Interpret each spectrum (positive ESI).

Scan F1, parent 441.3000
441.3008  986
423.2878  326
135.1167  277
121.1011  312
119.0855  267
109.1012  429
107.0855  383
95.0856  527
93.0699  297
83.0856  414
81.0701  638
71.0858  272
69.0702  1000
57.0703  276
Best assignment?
The ion is C28H41O4+. Retention time: 4.3 min.
Annotated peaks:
  57.0703 C4H9+
  69.0702 C5H9+
  71.0858 C5H11+
  81.0701 C6H9+
  83.0856 C6H11+
  93.0699 C7H9+
  95.0856 C7H11+
  107.0855 C8H11+
  109.1012 C8H13+
  119.0855 C9H11+
  135.1167 C10H15+
  423.2878 C28H39O3+
  441.3008 precursor

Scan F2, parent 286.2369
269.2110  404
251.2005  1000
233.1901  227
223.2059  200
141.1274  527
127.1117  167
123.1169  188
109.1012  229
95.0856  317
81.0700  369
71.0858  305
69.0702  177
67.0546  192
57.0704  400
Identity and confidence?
C16H32NO3+; most likely C16H28O3 as [M+NH4]+. No structure assigned. Retention time: 4.3 min.
Annotated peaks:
  57.0704 C4H9+
  67.0546 C5H7+
  69.0702 C5H9+
  71.0858 C5H11+
  81.0700 C6H9+
  95.0856 C7H11+
  109.1012 C8H13+
  123.1169 C9H15+
  127.1117 C8H15O+
  141.1274 C9H17O+
  223.2059 C15H27O+
  233.1901 C16H25O+
  251.2005 C16H27O2+
  269.2110 C16H29O3+

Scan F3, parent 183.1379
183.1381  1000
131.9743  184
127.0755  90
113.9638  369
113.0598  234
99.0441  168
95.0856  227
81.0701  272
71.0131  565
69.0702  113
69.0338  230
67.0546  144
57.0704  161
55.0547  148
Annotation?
The ion is C11H19O2+. Retention time: 4.3 min.
Annotated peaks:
  55.0547 C4H7+
  57.0704 C4H9+
  67.0546 C5H7+
  69.0338 C4H5O+
  69.0702 C5H9+
  71.0131 C3H3O2+
  81.0701 C6H9+
  95.0856 C7H11+
  99.0441 C5H7O2+
  113.0598 C6H9O2+
  127.0755 C7H11O2+
  183.1381 precursor

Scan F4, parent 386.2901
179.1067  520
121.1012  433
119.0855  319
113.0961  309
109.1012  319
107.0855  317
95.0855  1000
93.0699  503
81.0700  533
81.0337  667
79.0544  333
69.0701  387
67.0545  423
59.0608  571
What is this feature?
C21H40NO5+; most likely C21H36O5 as [M+NH4]+. No structure assigned. Retention time: 4.4 min.
Annotated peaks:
  67.0545 C5H7+
  69.0701 C5H9+
  79.0544 C6H7+
  81.0337 C5H5O+
  81.0700 C6H9+
  93.0699 C7H9+
  95.0855 C7H11+
  107.0855 C8H11+
  109.1012 C8H13+
  113.0961 C7H13O+
  119.0855 C9H11+
  179.1067 C11H15O2+

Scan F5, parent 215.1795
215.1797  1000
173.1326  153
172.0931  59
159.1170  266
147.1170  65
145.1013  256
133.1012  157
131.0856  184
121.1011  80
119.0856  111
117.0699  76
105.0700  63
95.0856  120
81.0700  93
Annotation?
The ion is C16H23+. Retention time: 4.4 min.
Annotated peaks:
  81.0700 C6H9+
  95.0856 C7H11+
  105.0700 C8H9+
  117.0699 C9H9+
  119.0856 C9H11+
  131.0856 C10H11+
  133.1012 C10H13+
  145.1013 C11H13+
  147.1170 C11H15+
  159.1170 C12H15+
  173.1326 C13H17+
  215.1797 precursor

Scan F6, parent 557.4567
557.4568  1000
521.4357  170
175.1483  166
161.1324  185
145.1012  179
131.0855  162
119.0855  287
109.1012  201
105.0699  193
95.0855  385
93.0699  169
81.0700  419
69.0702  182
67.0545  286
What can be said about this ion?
The ion is C36H61O4+. Retention time: 4.4 min.
Annotated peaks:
  67.0545 C5H7+
  69.0702 C5H9+
  81.0700 C6H9+
  93.0699 C7H9+
  95.0855 C7H11+
  105.0699 C8H9+
  109.1012 C8H13+
  119.0855 C9H11+
  131.0855 C10H11+
  145.1012 C11H13+
  161.1324 C12H17+
  175.1483 C13H19+
  521.4357 C36H57O2+
  557.4568 precursor

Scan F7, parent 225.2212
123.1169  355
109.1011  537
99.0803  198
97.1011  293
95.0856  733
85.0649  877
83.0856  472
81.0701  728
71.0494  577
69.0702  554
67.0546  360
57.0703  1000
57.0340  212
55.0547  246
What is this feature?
The ion is C15H29O+. Retention time: 4.4 min.
Annotated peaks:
  55.0547 C4H7+
  57.0340 C3H5O+
  57.0703 C4H9+
  67.0546 C5H7+
  69.0702 C5H9+
  71.0494 C4H7O+
  81.0701 C6H9+
  83.0856 C6H11+
  85.0649 C5H9O+
  95.0856 C7H11+
  97.1011 C7H13+
  99.0803 C6H11O+
  109.1011 C8H13+
  123.1169 C9H15+

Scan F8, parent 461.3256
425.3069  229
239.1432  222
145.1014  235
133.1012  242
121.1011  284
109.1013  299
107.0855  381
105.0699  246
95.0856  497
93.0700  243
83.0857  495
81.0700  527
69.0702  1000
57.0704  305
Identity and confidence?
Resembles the [M+H]+ spectrum of Ergosterol peroxide (CC(C)C(C)C=CC(C)C1CCC2C1(C)CCC1C23C=CC2(CC(O)CCC12C)OO3, m/z 429.3363); the precursor differs by +O2. So [M+H]+ of C28H44O5. The scaffold is a hypothesis. Retention time: 4.4 min.
Annotated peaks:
  57.0704 C4H9+
  69.0702 C5H9+
  81.0700 C6H9+
  83.0857 C6H11+
  93.0700 C7H9+
  95.0856 C7H11+
  105.0699 C8H9+
  107.0855 C8H11+
  109.1013 C8H13+
  133.1012 C10H13+
  145.1014 C11H13+
  425.3069 C28H41O3+

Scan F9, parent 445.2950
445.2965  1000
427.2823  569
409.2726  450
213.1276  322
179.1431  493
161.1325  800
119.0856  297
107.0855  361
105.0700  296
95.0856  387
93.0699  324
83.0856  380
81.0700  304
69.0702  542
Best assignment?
The ion is C27H41O5+. May be an in-source fragment. Retention time: 4.4 min.
Annotated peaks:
  69.0702 C5H9+
  81.0700 C6H9+
  83.0856 C6H11+
  93.0699 C7H9+
  95.0856 C7H11+
  105.0700 C8H9+
  107.0855 C8H11+
  119.0856 C9H11+
  161.1325 C12H17+
  179.1431 C12H19O+
  213.1276 C15H17O+
  409.2726 C27H37O3+
  427.2823 C27H39O4+
  445.2965 precursor

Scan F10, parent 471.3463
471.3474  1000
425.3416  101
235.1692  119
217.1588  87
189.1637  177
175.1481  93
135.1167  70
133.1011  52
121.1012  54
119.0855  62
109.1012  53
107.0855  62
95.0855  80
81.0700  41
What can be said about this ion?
[M+H]+ of enoxolone (C30H46O4); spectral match. CC1(C(=O)O)CCC2(C)CCC3(C)C(=CC(=O)C4C5(C)CCC(O)C(C)(C)C5CCC43C)C2C1 Could also be CC1(C(=O)O)CCC2(C)CCC3(C)C(=C2C1)CC(=O)C1C2(C)CCC(O)C(C)(C)C2CCC13C. Retention time: 4.4 min.
Annotated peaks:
  81.0700 C6H9+
  95.0855 C7H11+
  107.0855 C8H11+
  109.1012 C8H13+
  119.0855 C9H11+
  133.1011 C10H13+
  135.1167 C10H15+
  175.1481 C13H19+
  189.1637 C14H21+
  217.1588 C15H21O+
  235.1692 C15H23O2+
  425.3416 C29H45O2+
  471.3474 precursor

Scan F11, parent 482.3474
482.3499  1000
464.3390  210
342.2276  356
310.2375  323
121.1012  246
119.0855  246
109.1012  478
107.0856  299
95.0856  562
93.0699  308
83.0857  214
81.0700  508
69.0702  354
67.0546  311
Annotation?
The ion is C27H48NO6+. Retention time: 4.4 min.
Annotated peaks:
  67.0546 C5H7+
  69.0702 C5H9+
  81.0700 C6H9+
  83.0857 C6H11+
  93.0699 C7H9+
  95.0856 C7H11+
  107.0856 C8H11+
  109.1012 C8H13+
  119.0855 C9H11+
  310.2375 C18H32NO3+
  342.2276 C18H32NO5+
  464.3390 C27H46NO5+
  482.3499 precursor

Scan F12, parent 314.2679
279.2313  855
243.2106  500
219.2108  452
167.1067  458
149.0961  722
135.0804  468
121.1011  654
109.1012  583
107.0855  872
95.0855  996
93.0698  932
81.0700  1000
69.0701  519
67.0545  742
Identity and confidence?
C18H36NO3+; most likely C18H32O3 as [M+NH4]+. No structure assigned. Retention time: 4.5 min.
Annotated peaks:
  67.0545 C5H7+
  69.0701 C5H9+
  81.0700 C6H9+
  93.0698 C7H9+
  95.0855 C7H11+
  107.0855 C8H11+
  109.1012 C8H13+
  135.0804 C9H11O+
  149.0961 C10H13O+
  167.1067 C10H15O2+
  219.2108 C16H27+
  243.2106 C18H27+
  279.2313 C18H31O2+

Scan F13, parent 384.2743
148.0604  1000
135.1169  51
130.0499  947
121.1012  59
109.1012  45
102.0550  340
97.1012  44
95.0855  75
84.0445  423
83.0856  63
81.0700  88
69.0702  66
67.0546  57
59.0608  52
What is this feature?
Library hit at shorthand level: FA 16:1 amide of glutamic acid | C21H37NO5 | [M+H]+. Retention time: 4.5 min.
Annotated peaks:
  81.0700 C6H9+
  83.0856 C6H11+
  84.0445 C4H6NO+
  95.0855 C7H11+
  97.1012 C7H13+
  102.0550 C4H8NO2+
  109.1012 C8H13+
  130.0499 C5H8NO3+
  135.1169 C10H15+
  148.0604 C5H10NO4+

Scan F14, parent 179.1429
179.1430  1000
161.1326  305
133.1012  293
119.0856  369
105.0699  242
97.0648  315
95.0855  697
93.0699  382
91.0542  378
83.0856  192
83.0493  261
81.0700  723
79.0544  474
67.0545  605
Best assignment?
The ion is C12H19O+. Retention time: 4.5 min.
Annotated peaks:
  67.0545 C5H7+
  79.0544 C6H7+
  81.0700 C6H9+
  83.0493 C5H7O+
  83.0856 C6H11+
  91.0542 C7H7+
  93.0699 C7H9+
  95.0855 C7H11+
  97.0648 C6H9O+
  105.0699 C8H9+
  119.0856 C9H11+
  133.1012 C10H13+
  161.1326 C12H17+
  179.1430 precursor

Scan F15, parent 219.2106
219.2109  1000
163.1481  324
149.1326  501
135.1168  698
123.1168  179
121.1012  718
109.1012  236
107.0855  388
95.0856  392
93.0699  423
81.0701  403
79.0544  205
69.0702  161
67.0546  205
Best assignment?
The ion is C16H27+. Possibly an in-source product of F12. Retention time: 4.5 min.
Annotated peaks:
  67.0546 C5H7+
  69.0702 C5H9+
  79.0544 C6H7+
  81.0701 C6H9+
  93.0699 C7H9+
  95.0856 C7H11+
  107.0855 C8H11+
  109.1012 C8H13+
  123.1168 C9H15+
  135.1168 C10H15+
  149.1326 C11H17+
  163.1481 C12H19+
  219.2109 precursor

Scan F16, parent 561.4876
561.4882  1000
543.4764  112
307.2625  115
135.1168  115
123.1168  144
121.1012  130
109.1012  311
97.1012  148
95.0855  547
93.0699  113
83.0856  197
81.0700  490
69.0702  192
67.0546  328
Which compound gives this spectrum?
The ion is C36H65O4+. Retention time: 4.5 min.
Annotated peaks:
  67.0546 C5H7+
  69.0702 C5H9+
  81.0700 C6H9+
  83.0856 C6H11+
  93.0699 C7H9+
  95.0855 C7H11+
  97.1012 C7H13+
  109.1012 C8H13+
  123.1168 C9H15+
  135.1168 C10H15+
  307.2625 C20H35O2+
  543.4764 C36H63O3+
  561.4882 precursor

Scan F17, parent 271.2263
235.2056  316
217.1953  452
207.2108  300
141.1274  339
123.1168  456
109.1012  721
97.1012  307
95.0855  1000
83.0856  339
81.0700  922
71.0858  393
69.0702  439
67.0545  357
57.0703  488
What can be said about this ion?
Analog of Neodihydroprotolichesterinic acid (CC1C(=O)OC(CCCCCCCCCC(C)(C)C)C1C(=O)O); mass difference -56.0262, -C3H4O. Formula C16H30O3, [M+H]+. Treat the relationship as a lead only. Retention time: 4.5 min.
Annotated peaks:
  57.0703 C4H9+
  67.0545 C5H7+
  69.0702 C5H9+
  71.0858 C5H11+
  81.0700 C6H9+
  83.0856 C6H11+
  95.0855 C7H11+
  97.1012 C7H13+
  109.1012 C8H13+
  123.1168 C9H15+
  207.2108 C15H27+
  217.1953 C16H25+
  235.2056 C16H27O+

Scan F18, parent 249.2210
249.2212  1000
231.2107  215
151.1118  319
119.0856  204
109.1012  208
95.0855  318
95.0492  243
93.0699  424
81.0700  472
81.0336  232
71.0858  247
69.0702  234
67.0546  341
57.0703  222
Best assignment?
The ion is C17H29O+. Retention time: 4.5 min.
Annotated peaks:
  57.0703 C4H9+
  67.0546 C5H7+
  69.0702 C5H9+
  71.0858 C5H11+
  81.0336 C5H5O+
  81.0700 C6H9+
  93.0699 C7H9+
  95.0492 C6H7O+
  95.0855 C7H11+
  109.1012 C8H13+
  119.0856 C9H11+
  151.1118 C10H15O+
  231.2107 C17H27+
  249.2212 precursor

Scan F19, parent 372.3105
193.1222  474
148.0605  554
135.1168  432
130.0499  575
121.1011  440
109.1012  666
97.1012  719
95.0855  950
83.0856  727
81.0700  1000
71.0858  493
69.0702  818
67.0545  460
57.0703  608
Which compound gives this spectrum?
The ion is C21H42NO4+. Retention time: 4.6 min.
Annotated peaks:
  57.0703 C4H9+
  67.0545 C5H7+
  69.0702 C5H9+
  71.0858 C5H11+
  81.0700 C6H9+
  83.0856 C6H11+
  95.0855 C7H11+
  97.1012 C7H13+
  109.1012 C8H13+
  135.1168 C10H15+
  193.1222 C12H17O2+

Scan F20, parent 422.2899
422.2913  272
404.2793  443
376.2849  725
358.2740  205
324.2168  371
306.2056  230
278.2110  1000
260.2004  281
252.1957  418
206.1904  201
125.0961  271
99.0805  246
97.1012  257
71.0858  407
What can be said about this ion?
C24H40NO5+; most likely C24H39NO5 as [M+H]+. No structure assigned. Retention time: 4.6 min.
Annotated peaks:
  71.0858 C5H11+
  97.1012 C7H13+
  99.0805 C6H11O+
  125.0961 C8H13O+
  206.1904 C14H24N+
  252.1957 C15H26NO2+
  260.2004 C17H26NO+
  278.2110 C17H28NO2+
  306.2056 C18H28NO3+
  324.2168 C18H30NO4+
  358.2740 C23H36NO2+
  376.2849 C23H38NO3+
  404.2793 C24H38NO4+
  422.2913 precursor

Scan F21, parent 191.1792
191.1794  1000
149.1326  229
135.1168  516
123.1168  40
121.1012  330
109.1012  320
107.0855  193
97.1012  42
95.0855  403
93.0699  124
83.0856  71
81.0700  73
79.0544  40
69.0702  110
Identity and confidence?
The ion is C14H23+. Retention time: 4.6 min.
Annotated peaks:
  69.0702 C5H9+
  79.0544 C6H7+
  81.0700 C6H9+
  83.0856 C6H11+
  93.0699 C7H9+
  95.0855 C7H11+
  97.1012 C7H13+
  107.0855 C8H11+
  109.1012 C8H13+
  123.1168 C9H15+
  135.1168 C10H15+
  149.1326 C11H17+
  191.1794 precursor

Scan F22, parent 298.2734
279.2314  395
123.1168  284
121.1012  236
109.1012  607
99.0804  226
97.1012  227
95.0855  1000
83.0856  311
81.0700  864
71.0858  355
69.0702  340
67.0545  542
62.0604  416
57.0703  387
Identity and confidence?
Lipid: NAE 16:1 (C18H35NO2, [M+H]+). Retention time: 4.6 min.
Annotated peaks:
  57.0703 C4H9+
  62.0604 C2H8NO+
  67.0545 C5H7+
  69.0702 C5H9+
  71.0858 C5H11+
  81.0700 C6H9+
  83.0856 C6H11+
  95.0855 C7H11+
  97.1012 C7H13+
  99.0804 C6H11O+
  109.1012 C8H13+
  123.1168 C9H15+

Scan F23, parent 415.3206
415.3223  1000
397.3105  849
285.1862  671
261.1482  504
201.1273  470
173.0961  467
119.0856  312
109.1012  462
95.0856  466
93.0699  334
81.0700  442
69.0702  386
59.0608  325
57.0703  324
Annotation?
The ion is C27H43O3+. Retention time: 4.6 min.
Annotated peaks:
  57.0703 C4H9+
  69.0702 C5H9+
  81.0700 C6H9+
  93.0699 C7H9+
  95.0856 C7H11+
  109.1012 C8H13+
  119.0856 C9H11+
  173.0961 C12H13O+
  201.1273 C14H17O+
  261.1482 C16H21O3+
  285.1862 C19H25O2+
  397.3105 C27H41O2+
  415.3223 precursor

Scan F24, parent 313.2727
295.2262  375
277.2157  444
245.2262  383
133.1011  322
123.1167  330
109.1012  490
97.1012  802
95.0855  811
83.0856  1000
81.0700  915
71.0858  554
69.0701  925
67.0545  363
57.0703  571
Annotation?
The ion is C19H37O3+. Class: Fatty Acyls. Retention time: 4.6 min.
Annotated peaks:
  57.0703 C4H9+
  67.0545 C5H7+
  69.0701 C5H9+
  71.0858 C5H11+
  81.0700 C6H9+
  83.0856 C6H11+
  95.0855 C7H11+
  97.1012 C7H13+
  109.1012 C8H13+
  123.1167 C9H15+
  133.1011 C10H13+
  245.2262 C18H29+

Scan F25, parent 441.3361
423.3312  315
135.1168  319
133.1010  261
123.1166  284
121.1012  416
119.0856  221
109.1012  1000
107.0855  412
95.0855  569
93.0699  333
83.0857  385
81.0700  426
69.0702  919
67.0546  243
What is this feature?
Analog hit: enoxolone | CC1(C(=O)O)CCC2(C)CCC3(C)C(=CC(=O)C4C5(C)CCC(O)C(C)(C)C5CCC43C)C2C1 | [M+H-H2O]+ | delta -12.0000 | -C. That gives C29H45O3+. Treat the relationship as a lead only. Retention time: 4.7 min.
Annotated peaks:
  67.0546 C5H7+
  69.0702 C5H9+
  81.0700 C6H9+
  83.0857 C6H11+
  93.0699 C7H9+
  95.0855 C7H11+
  107.0855 C8H11+
  109.1012 C8H13+
  119.0856 C9H11+
  123.1166 C9H15+
  133.1010 C10H13+
  135.1168 C10H15+

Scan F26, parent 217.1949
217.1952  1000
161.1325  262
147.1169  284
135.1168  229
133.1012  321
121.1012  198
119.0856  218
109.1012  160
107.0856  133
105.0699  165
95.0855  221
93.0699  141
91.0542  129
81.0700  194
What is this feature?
The ion is C16H25+. Retention time: 4.7 min.
Annotated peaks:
  81.0700 C6H9+
  91.0542 C7H7+
  93.0699 C7H9+
  95.0855 C7H11+
  105.0699 C8H9+
  107.0856 C8H11+
  109.1012 C8H13+
  119.0856 C9H11+
  133.1012 C10H13+
  135.1168 C10H15+
  147.1169 C11H15+
  161.1325 C12H17+
  217.1952 precursor

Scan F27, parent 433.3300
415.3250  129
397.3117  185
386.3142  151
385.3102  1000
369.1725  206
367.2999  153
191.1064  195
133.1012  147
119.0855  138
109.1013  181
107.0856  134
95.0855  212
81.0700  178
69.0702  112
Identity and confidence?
The ion is C27H45O4+. Retention time: 4.7 min.
Annotated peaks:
  69.0702 C5H9+
  81.0700 C6H9+
  95.0855 C7H11+
  107.0856 C8H11+
  109.1013 C8H13+
  119.0855 C9H11+
  133.1012 C10H13+
  191.1064 C12H15O2+
  367.2999 C26H39O+
  385.3102 C26H41O2+
  397.3117 C27H41O2+
Possible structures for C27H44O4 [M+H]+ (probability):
  CC(C)CCCC(C)C1CCC2C3C4OCC5(CCC(O)CC5(O)C4=O)C3CCC12C (0.06)
  CC(C)CCCC(C)C1CCC2C3=CC(O)C45CC(O)CCC4(C)C3(CCC21C)OO5 (0.06)
  not listed (0.88)

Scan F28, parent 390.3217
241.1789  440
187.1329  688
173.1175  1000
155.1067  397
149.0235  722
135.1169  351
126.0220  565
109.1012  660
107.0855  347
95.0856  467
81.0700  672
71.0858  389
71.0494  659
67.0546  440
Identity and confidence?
C21H44NO5+; most likely C21H40O5 as [M+NH4]+. No structure assigned. Retention time: 4.7 min.
Annotated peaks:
  67.0546 C5H7+
  71.0494 C4H7O+
  71.0858 C5H11+
  81.0700 C6H9+
  95.0856 C7H11+
  107.0855 C8H11+
  109.1012 C8H13+
  135.1169 C10H15+
  155.1067 C9H15O2+
  173.1175 C9H17O3+
  187.1329 C10H19O3+

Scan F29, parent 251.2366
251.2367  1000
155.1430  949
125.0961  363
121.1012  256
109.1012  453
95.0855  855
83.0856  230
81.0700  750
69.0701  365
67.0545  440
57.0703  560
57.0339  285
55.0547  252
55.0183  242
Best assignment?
The ion is C17H31O+. Retention time: 4.7 min.
Annotated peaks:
  55.0183 C3H3O+
  55.0547 C4H7+
  57.0339 C3H5O+
  57.0703 C4H9+
  67.0545 C5H7+
  69.0701 C5H9+
  81.0700 C6H9+
  83.0856 C6H11+
  95.0855 C7H11+
  109.1012 C8H13+
  125.0961 C8H13O+
  155.1430 C10H19O+
  251.2367 precursor

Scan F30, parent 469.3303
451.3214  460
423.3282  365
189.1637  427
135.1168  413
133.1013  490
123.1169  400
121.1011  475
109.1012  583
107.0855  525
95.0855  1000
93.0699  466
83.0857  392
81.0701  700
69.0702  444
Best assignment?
Level 3: C30H44O4 | [M+H]+ | C12C(=O)CC3=C4CC(C)(C(=O)O)CCC4(C)CCC3(C)C1(C)CCC1C(C)(C)C(=O)CCC12C or isomer. Retention time: 4.7 min.
Annotated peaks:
  69.0702 C5H9+
  81.0701 C6H9+
  93.0699 C7H9+
  95.0855 C7H11+
  107.0855 C8H11+
  109.1012 C8H13+
  123.1169 C9H15+
  133.1013 C10H13+
  135.1168 C10H15+
  189.1637 C14H21+
  451.3214 C30H43O3+

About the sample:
Source given for the study: environmental samples
Instrument: Q Exactive
Preparation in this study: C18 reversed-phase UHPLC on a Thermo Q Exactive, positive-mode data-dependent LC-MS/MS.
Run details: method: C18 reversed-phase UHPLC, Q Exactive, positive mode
Dataset: EMP 500 Metabolomics
